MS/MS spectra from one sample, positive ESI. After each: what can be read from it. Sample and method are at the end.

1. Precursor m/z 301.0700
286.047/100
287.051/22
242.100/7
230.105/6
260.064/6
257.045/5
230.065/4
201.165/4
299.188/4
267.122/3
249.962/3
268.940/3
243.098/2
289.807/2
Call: Composition C16H13O6+; not identified further. Class: Flavonoids. (p = 0.99). Retention 268 s.
Annotated peaks: m/z 257.045 C14H9O5+ (loss of C2H4O); m/z 286.047 C15H10O6+•

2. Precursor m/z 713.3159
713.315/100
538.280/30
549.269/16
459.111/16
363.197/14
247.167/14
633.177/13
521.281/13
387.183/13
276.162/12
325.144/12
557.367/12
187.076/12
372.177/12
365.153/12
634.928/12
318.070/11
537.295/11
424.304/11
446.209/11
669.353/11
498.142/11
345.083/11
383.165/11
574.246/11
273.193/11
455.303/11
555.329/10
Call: Unknown. Retention 300 s.

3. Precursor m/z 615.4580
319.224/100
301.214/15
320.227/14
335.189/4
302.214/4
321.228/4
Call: Composition C36H64NaO6+; not identified further. Class: Fatty Acyls. (p = 0.96). Retention 395 s.
Annotated peaks: m/z 301.214 C18H30NaO2+; m/z 319.224 C18H32NaO3+

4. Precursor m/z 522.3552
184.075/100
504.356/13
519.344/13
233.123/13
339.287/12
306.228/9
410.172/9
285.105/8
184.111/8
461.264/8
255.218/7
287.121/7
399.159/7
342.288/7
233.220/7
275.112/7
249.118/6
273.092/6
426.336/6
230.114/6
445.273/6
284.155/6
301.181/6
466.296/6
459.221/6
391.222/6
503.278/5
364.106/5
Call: Composition C26H53NO7P+; not identified further. (p = 0.97). Retention 403 s.
Annotated peaks: m/z 184.075 C12H10NO+; m/z 184.111 C13H14N+; m/z 230.114 C7H21NO5P+; m/z 391.222 C19H36O6P+; m/z 445.273 C23H42O6P+ (loss of C3H11NO)

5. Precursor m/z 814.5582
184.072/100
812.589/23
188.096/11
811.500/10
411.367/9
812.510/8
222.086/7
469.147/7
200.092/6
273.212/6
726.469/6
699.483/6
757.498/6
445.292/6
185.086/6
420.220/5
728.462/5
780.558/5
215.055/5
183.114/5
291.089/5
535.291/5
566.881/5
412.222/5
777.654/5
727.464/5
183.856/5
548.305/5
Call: Composition C44H81NO10P+; not identified further. Class: Glycerophospholipids. (p = 0.91). Retention 523 s.
Annotated peaks: m/z 183.114 C7H20O3P+; m/z 184.072 C9H12O4+•; m/z 200.092 C9H14NO4+; m/z 215.055 C9H11O6+; m/z 726.469 C39H69NO9P+ (loss of C5H12O); m/z 757.498 C41H74O10P+ (loss of C3H7N)

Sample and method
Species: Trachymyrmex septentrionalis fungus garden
Mass spectrometer: maXis
This injection: method: C18 reversed phase, ESI, maXis Q-TOF; material: fungus garden; extract: dichloromethane/methanol
Dataset: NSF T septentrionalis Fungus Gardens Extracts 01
